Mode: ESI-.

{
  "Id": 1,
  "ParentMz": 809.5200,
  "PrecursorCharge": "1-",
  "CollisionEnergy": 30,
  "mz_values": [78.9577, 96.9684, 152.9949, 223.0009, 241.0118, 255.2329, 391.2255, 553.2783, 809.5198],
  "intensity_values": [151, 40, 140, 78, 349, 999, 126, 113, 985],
  "label": ["", "", "C3H6O5P-", "C6H8O7P-", "C6H10O8P-", "C16H31O2-", "C19H36O6P-", "C25H46O11P-", "C41H78O13P- precursor"]
}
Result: Level 3: PI 16:0_16:0 | C41H79O13P | [M-H]-. Eluted at 258 s.

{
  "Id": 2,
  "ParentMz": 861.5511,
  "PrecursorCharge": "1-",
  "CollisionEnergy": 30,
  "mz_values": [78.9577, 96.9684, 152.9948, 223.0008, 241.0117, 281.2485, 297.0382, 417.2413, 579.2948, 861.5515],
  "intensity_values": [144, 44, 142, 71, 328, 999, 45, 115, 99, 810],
  "label": ["", "", "C3H6O5P-", "C6H8O7P-", "C6H10O8P-", "C18H33O2-", "C9H14O9P-", "C21H38O6P-", "C27H48O11P-", "C45H82O13P- precursor"]
}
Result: Lipid: PI 18:1_18:1 (C45H83O13P, [M-H]-). Chain lengths come from the fragments; sn-positions and double-bond positions are open. Eluted at 266 s.

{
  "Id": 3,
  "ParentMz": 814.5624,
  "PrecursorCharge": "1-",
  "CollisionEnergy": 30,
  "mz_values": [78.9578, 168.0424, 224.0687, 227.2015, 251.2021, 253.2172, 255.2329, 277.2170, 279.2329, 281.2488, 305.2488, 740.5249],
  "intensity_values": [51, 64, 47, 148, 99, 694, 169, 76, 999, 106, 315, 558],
  "label": ["", "C4H11NO4P-", "C7H15NO5P-", "C14H27O2-", "C16H27O2-", "C16H29O2-", "C16H31O2-", "C18H29O2-", "C18H31O2-", "C18H33O2-", "C20H33O2-", "C41H75NO8P- (C3H6O2 lost)"]
}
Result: Head-group and chain ions give phosphatidylcholine: PC 16:1_18:2, C42H78NO8P, [M+CH3COO]-. Chain lengths come from the fragments; sn-positions and double-bond positions are open. Eluted at 272 s.

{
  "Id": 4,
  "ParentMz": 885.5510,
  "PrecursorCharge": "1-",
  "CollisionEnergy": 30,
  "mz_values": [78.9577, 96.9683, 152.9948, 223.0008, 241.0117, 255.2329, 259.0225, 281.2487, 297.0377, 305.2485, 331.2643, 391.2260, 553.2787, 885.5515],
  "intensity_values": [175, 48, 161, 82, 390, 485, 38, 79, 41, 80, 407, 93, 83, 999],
  "label": ["", "", "C3H6O5P-", "C6H8O7P-", "C6H10O8P-", "C16H31O2-", "C6H12O9P-", "C18H33O2-", "C9H14O9P-", "C20H33O2-", "C22H35O2-", "C19H36O6P-", "C25H46O11P-", "C47H82O13P- precursor"]
}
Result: phosphatidylinositol; PI 16:0_22:4; C47H83O13P; [M-H]-. Eluted at 257 s.

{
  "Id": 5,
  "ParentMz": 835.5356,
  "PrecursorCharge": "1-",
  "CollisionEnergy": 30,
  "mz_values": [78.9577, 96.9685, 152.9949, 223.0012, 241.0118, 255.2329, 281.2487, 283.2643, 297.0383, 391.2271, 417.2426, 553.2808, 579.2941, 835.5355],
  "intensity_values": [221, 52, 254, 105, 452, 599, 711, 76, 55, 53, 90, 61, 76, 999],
  "label": ["", "", "C3H6O5P-", "C6H8O7P-", "C6H10O8P-", "C16H31O2-", "C18H33O2-", "C18H35O2-", "C9H14O9P-", "C26H31O3-", "C28H33O3-", "", "C27H48O11P-", "C43H80O13P- precursor"]
}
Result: Lipid: PI 16:0_18:1 (C43H81O13P, [M-H]-). Chain lengths come from the fragments; sn-positions and double-bond positions are open. Eluted at 260 s.

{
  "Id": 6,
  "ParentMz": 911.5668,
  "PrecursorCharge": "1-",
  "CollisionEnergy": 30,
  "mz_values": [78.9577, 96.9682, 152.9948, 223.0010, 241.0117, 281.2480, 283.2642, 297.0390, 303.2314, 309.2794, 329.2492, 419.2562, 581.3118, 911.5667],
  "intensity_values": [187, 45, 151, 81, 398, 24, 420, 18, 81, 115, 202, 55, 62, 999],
  "label": ["", "", "", "C6H8O7P-", "C6H10O8P-", "C18H33O2-", "C18H35O2-", "C9H14O9P-", "", "C20H37O2-", "C22H33O2-", "C21H40O6P-", "", "C49H84O13P- precursor"]
}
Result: Fragments are those of a phosphatidylinositol. Mass fits PI 40:5, C49H85O13P, as [M-H]-. Eluted at 266 s.

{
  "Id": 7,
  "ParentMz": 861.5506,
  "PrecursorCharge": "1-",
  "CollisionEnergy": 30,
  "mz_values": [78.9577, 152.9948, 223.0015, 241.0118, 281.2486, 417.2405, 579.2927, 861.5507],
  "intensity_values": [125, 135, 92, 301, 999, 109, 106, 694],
  "label": ["", "C3H6O5P-", "C6H8O7P-", "C6H10O8P-", "C18H33O2-", "C21H38O6P-", "C27H48O11P-", "C45H82O13P- precursor"]
}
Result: phosphatidylinositol; PI 18:1_18:1; C45H83O13P; [M-H]-. Chain lengths come from the fragments; sn-positions and double-bond positions are open. Eluted at 263 s.

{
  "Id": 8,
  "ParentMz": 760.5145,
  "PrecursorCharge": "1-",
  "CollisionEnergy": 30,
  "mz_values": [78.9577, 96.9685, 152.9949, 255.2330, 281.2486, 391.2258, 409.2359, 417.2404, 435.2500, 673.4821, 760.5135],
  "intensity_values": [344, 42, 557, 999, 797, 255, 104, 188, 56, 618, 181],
  "label": ["", "", "C3H6O5P-", "C16H31O2-", "C18H33O2-", "C19H36O6P-", "C19H38O7P-", "C21H38O6P-", "", "C37H70O8P- (C3H5NO2 lost)", "C40H75NO10P- precursor"]
}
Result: Lipid: PS 16:0_18:1 (C40H76NO10P, [M-H]-). Chain lengths come from the fragments; sn-positions and double-bond positions are open. Eluted at 264 s.

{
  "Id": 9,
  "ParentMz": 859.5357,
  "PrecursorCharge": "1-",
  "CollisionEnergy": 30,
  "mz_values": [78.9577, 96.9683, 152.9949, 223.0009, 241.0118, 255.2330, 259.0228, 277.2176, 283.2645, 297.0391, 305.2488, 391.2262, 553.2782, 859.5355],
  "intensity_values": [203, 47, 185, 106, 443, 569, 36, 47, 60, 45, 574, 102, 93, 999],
  "label": ["", "", "C3H6O5P-", "C6H8O7P-", "C6H10O8P-", "C16H31O2-", "C6H12O9P-", "C18H29O2-", "C18H35O2-", "", "C20H33O2-", "C19H36O6P-", "C25H46O11P-", "C45H80O13P- precursor"]
}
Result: Head-group and chain ions give phosphatidylinositol: PI 16:0_20:3, C45H81O13P, [M-H]-. Eluted at 257 s.

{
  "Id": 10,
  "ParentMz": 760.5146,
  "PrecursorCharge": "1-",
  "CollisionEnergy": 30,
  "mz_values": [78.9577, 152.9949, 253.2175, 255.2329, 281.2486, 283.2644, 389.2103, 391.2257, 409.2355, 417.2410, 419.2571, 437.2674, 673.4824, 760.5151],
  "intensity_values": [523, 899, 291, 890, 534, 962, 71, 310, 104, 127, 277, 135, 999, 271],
  "label": ["", "C3H6O5P-", "C16H29O2-", "C16H31O2-", "C18H33O2-", "C18H35O2-", "C19H34O6P-", "C19H36O6P-", "C19H38O7P-", "C21H38O6P-", "C21H40O6P-", "C21H42O7P-", "C37H70O8P- (C3H5NO2 lost)", "C40H75NO10P- precursor"]
}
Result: Lipid: PS 34:1 (C40H76NO10P, [M-H]-). Only the total of carbons and double bonds is known. Eluted at 269 s.

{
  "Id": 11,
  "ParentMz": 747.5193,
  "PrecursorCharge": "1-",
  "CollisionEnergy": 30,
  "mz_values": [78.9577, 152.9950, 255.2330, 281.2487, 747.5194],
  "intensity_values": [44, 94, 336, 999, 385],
  "label": ["", "C3H6O5P-", "C16H31O2-", "C18H33O2-", "C40H76O10P- precursor"]
}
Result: Head-group and chain ions give phosphatidylglycerol (or its isomer BMP): PG 16:0_18:1, C40H77O10P, [M-H]-. Double-bond positions are not determined. Eluted at 267 s.

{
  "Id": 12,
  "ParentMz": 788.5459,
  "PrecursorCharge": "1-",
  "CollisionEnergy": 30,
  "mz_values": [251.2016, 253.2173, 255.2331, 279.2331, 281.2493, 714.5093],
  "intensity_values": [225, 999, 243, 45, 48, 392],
  "label": ["C16H27O2-", "C16H29O2-", "C16H31O2-", "C18H31O2-", "C18H33O2-", "C39H73NO8P- (C3H6O2 lost)"]
}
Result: Fragments are those of a phosphatidylcholine. Mass fits PC 16:1_16:1, C40H76NO8P, as [M+CH3COO]-. Eluted at 266 s.

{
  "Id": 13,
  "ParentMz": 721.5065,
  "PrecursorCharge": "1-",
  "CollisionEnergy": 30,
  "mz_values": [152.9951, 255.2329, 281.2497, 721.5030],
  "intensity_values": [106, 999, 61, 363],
  "label": ["C3H6O5P-", "C16H31O2-", "", "C38H74O10P- precursor"]
}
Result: Likely formula C38H75O10P ([M-H]-, ion C38H74O10P-). Likely class: Glycerophospholipids. Eluted at 265 s.

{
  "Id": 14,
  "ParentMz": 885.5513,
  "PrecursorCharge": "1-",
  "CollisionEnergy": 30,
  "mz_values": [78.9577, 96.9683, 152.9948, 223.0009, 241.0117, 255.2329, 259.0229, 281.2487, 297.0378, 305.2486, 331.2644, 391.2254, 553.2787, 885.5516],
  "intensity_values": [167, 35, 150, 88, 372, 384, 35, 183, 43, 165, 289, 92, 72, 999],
  "label": ["", "", "C3H6O5P-", "C6H8O7P-", "C6H10O8P-", "C16H31O2-", "C6H12O9P-", "C18H33O2-", "C9H14O9P-", "C20H33O2-", "C22H35O2-", "C19H36O6P-", "C25H46O11P-", "C47H82O13P- precursor"]
}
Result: [M-H]- of PI 38:4, C47H83O13P (rule-based lipid annotation). Eluted at 260 s.

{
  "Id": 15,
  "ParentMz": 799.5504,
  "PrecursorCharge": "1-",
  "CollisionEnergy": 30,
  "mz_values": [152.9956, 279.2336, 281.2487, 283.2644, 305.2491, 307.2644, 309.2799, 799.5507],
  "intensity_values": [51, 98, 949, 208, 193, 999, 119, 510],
  "label": ["C3H6O5P-", "C18H31O2-", "C18H33O2-", "C18H35O2-", "C20H33O2-", "C20H35O2-", "C20H37O2-", "C44H80O10P- precursor"]
}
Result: Level 3: PG 18:1_20:2 | C44H81O10P | [M-H]-. Eluted at 263 s.

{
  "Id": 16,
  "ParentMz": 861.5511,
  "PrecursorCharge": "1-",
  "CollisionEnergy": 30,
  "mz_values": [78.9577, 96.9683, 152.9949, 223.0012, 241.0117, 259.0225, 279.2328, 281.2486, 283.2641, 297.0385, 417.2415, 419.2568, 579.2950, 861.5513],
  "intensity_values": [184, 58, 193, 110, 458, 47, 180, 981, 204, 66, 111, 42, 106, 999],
  "label": ["", "", "C3H6O5P-", "C6H8O7P-", "C6H10O8P-", "C6H12O9P-", "C18H31O2-", "C18H33O2-", "C18H35O2-", "C9H14O9P-", "C21H38O6P-", "C21H40O6P-", "C27H48O11P-", "C45H82O13P- precursor"]
}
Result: phosphatidylinositol; PI 18:1_18:1; C45H83O13P; [M-H]-. Double-bond positions are not determined. Eluted at 268 s.

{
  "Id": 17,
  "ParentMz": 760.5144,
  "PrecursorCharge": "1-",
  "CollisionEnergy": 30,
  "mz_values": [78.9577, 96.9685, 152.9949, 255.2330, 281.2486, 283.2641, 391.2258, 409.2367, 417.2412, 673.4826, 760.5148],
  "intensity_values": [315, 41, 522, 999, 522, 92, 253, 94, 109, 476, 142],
  "label": ["", "", "C3H6O5P-", "C16H31O2-", "C18H33O2-", "C18H35O2-", "C19H36O6P-", "C19H38O7P-", "C21H38O6P-", "C37H70O8P- (C3H5NO2 lost)", "C40H75NO10P- precursor"]
}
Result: Level 3: PS 16:0_18:1 | C40H76NO10P | [M-H]-. Double-bond positions are not determined. Eluted at 267 s.

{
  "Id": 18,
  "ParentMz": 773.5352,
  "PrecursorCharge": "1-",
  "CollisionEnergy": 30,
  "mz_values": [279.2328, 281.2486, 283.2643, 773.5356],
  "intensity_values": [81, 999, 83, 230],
  "label": ["C18H31O2-", "C18H33O2-", "C18H35O2-", "C42H78O10P- precursor"]
}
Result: Lipid: PG 18:1_18:1 (C42H79O10P, [M-H]-). Chain lengths come from the fragments; sn-positions and double-bond positions are open. Eluted at 259 s.

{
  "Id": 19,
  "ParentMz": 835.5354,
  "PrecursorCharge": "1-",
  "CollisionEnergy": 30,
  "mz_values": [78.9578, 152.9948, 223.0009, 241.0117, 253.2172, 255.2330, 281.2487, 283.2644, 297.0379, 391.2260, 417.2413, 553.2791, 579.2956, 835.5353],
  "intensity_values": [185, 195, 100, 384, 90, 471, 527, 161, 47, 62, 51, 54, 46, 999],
  "label": ["", "C3H6O5P-", "C6H8O7P-", "C6H10O8P-", "C16H29O2-", "C16H31O2-", "C18H33O2-", "C18H35O2-", "C9H14O9P-", "C19H36O6P-", "C21H38O6P-", "C25H46O11P-", "", "C43H80O13P- precursor"]
}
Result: phosphatidylinositol; PI 16:0_18:1; C43H81O13P; [M-H]-. Eluted at 264 s.

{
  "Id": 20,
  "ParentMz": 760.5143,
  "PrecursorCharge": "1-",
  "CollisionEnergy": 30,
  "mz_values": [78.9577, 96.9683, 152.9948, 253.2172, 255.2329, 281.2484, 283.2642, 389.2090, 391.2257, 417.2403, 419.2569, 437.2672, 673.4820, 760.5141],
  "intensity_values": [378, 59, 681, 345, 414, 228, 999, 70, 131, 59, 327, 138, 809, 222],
  "label": ["", "", "C3H6O5P-", "C16H29O2-", "C16H31O2-", "C18H33O2-", "C18H35O2-", "C19H34O6P-", "C19H36O6P-", "C21H38O6P-", "C21H40O6P-", "C21H42O7P-", "C37H70O8P- (C3H5NO2 lost)", "C40H75NO10P- precursor"]
}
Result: [M-H]- of PS 34:1, C40H76NO10P (rule-based lipid annotation). Eluted at 271 s.

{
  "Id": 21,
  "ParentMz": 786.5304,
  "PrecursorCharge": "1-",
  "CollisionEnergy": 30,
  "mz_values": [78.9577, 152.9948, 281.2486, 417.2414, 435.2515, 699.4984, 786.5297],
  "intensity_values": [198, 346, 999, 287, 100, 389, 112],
  "label": ["", "C3H6O5P-", "C18H33O2-", "C21H38O6P-", "C21H40O7P-", "C39H72O8P- (C3H5NO2 lost)", "C42H77NO10P- precursor"]
}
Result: Level 3: PS 18:1_18:1 | C42H78NO10P | [M-H]-. Double-bond positions are not determined. Eluted at 271 s.

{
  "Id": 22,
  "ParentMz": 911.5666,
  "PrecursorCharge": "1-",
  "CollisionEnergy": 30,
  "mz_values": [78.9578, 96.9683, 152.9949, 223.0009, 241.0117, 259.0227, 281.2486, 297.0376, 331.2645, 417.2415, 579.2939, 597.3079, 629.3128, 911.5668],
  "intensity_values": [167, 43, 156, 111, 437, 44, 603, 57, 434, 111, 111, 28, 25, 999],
  "label": ["", "", "C3H6O5P-", "C6H8O7P-", "C6H10O8P-", "C6H12O9P-", "C18H33O2-", "C9H14O9P-", "C22H35O2-", "C21H38O6P-", "C27H48O11P-", "", "", "C49H84O13P- precursor"]
}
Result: [M-H]- of PI 18:1_22:4, C49H85O13P (rule-based lipid annotation). Double-bond positions are not determined. Eluted at 263 s.

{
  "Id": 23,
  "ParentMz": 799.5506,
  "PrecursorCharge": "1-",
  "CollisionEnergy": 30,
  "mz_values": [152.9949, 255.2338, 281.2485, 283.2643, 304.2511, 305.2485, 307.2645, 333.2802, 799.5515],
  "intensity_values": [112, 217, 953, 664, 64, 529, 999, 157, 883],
  "label": ["C3H6O5P-", "C16H31O2-", "C18H33O2-", "C18H35O2-", "", "C20H33O2-", "C20H35O2-", "C22H37O2-", "C44H80O10P- precursor"]
}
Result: Lipid: PG 38:3 (C44H81O10P, [M-H]-). Sum composition; the individual chains are not resolved. Eluted at 266 s.

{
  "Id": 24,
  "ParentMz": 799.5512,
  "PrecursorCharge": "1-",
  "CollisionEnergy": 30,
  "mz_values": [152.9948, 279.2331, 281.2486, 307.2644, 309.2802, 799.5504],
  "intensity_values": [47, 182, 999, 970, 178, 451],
  "label": ["C3H6O5P-", "C18H31O2-", "C18H33O2-", "C20H35O2-", "C20H37O2-", "C44H80O10P- precursor"]
}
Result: PG 18:1_20:2, C44H81O10P, [M-H]-; phosphatidylglycerol (or its isomer BMP) by its class-specific fragments. Double-bond positions are not determined. Eluted at 261 s.

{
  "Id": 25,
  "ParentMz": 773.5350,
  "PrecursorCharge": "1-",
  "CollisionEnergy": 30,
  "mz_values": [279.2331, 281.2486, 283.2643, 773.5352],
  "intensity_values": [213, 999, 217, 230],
  "label": ["C18H31O2-", "C18H33O2-", "C18H35O2-", "C42H78O10P- precursor"]
}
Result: Level 3: PG 18:1_18:1 | C42H79O10P | [M-H]-. Chain lengths come from the fragments; sn-positions and double-bond positions are open. Eluted at 257 s.

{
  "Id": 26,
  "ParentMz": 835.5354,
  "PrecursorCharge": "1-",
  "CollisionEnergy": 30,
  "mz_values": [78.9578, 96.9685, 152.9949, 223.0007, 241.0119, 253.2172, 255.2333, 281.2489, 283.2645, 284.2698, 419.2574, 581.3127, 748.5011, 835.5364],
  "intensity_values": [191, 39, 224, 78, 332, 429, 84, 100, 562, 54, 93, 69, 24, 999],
  "label": ["", "", "C3H6O5P-", "C6H8O7P-", "C6H10O8P-", "C16H29O2-", "C16H31O2-", "C18H33O2-", "C18H35O2-", "", "C21H40O6P-", "", "", "C43H80O13P- precursor"]
}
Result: PI 16:1_18:0, C43H81O13P, [M-H]-; phosphatidylinositol by its class-specific fragments. Double-bond positions are not determined. Eluted at 267 s.

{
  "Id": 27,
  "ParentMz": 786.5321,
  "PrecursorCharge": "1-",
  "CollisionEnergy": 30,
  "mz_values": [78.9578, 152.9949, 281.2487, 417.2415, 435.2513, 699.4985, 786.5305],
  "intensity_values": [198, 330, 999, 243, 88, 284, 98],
  "label": ["", "C3H6O5P-", "C18H33O2-", "C21H38O6P-", "C21H40O7P-", "C39H72O8P- (C3H5NO2 lost)", "C42H77NO10P- precursor"]
}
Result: Fragments are those of a phosphatidylserine. Mass fits PS 18:1_18:1, C42H78NO10P, as [M-H]-. Double-bond positions are not determined. Eluted at 268 s.

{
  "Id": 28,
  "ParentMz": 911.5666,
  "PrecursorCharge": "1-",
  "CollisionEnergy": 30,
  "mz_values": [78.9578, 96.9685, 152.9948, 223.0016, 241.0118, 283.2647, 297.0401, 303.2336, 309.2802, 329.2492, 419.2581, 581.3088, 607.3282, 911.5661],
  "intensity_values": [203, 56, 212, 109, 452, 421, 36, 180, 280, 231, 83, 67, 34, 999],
  "label": ["", "", "C3H6O5P-", "C6H8O7P-", "C6H10O8P-", "C18H35O2-", "C16H9O6-", "C20H31O2-", "C20H37O2-", "C22H33O2-", "C28H35O3-", "C27H50O11P-", "", "C49H84O13P- precursor"]
}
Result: Level 3: PI 40:5 | C49H85O13P | [M-H]-. Eluted at 271 s.

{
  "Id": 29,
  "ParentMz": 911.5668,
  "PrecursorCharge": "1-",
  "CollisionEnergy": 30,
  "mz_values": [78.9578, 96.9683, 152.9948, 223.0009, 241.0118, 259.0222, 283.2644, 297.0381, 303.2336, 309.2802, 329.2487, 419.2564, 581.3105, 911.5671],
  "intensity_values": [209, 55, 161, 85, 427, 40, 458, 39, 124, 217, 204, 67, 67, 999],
  "label": ["", "", "C3H6O5P-", "C6H8O7P-", "C6H10O8P-", "C6H12O9P-", "C18H35O2-", "C9H14O9P-", "C20H31O2-", "C20H37O2-", "C22H33O2-", "C21H40O6P-", "C27H50O11P-", "C49H84O13P- precursor"]
}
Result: Lipid: PI 40:5 (C49H85O13P, [M-H]-). Eluted at 269 s.

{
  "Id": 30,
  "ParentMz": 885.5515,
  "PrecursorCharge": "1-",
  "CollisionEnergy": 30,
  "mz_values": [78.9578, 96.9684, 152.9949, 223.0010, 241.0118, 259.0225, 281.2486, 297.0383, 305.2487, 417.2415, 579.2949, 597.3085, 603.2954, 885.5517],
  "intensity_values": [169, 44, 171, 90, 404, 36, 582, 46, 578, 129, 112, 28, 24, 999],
  "label": ["", "", "C3H6O5P-", "C6H8O7P-", "C6H10O8P-", "C6H12O9P-", "C18H33O2-", "C9H14O9P-", "C20H33O2-", "C21H38O6P-", "C27H48O11P-", "", "C29H48O11P-", "C47H82O13P- precursor"]
}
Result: [M-H]- of PI 18:1_20:3, C47H83O13P (rule-based lipid annotation). Eluted at 262 s.

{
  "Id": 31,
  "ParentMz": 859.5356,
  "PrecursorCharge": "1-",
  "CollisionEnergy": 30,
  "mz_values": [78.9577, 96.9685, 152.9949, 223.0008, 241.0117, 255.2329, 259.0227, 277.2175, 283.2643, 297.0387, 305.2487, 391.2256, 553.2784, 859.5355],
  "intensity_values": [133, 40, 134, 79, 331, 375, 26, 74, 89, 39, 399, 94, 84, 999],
  "label": ["", "", "C3H6O5P-", "C6H8O7P-", "C6H10O8P-", "C16H31O2-", "C6H12O9P-", "C18H29O2-", "C18H35O2-", "C9H14O9P-", "C20H33O2-", "C19H36O6P-", "C25H46O11P-", "C45H80O13P- precursor"]
}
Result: Lipid: PI 16:0_20:3 (C45H81O13P, [M-H]-). Eluted at 260 s.

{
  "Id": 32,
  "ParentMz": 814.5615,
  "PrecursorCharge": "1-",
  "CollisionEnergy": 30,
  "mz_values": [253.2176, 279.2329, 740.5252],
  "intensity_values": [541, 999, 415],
  "label": ["C16H29O2-", "C18H31O2-", "C41H75NO8P- (C3H6O2 lost)"]
}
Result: Head-group and chain ions give phosphatidylcholine: PC 16:1_18:2, C42H78NO8P, [M+CH3COO]-. Double-bond positions are not determined. Eluted at 266 s.

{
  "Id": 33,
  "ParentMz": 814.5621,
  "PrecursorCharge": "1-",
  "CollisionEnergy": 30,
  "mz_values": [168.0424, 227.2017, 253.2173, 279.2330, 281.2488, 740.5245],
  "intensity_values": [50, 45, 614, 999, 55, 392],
  "label": ["C4H11NO4P-", "C14H27O2-", "C16H29O2-", "C18H31O2-", "C18H33O2-", "C41H75NO8P- (C3H6O2 lost)"]
}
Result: Level 3: PC 16:1_18:2 | C42H78NO8P | [M+CH3COO]-. Double-bond positions are not determined. Eluted at 269 s.

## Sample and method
Species: Homo sapiens
Instrument: Thermo Q Exactive HF hybrid Orbitrap
Study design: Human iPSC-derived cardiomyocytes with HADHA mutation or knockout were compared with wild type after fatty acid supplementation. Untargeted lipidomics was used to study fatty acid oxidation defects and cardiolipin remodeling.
Sample: mass range: lowmz; treatment: fatty acid supplementation; time: 12 days; method: reversed phase C18, negative mode; genotype: HADHA mutant; material: iPSC-derived cardiomyocytes
Title: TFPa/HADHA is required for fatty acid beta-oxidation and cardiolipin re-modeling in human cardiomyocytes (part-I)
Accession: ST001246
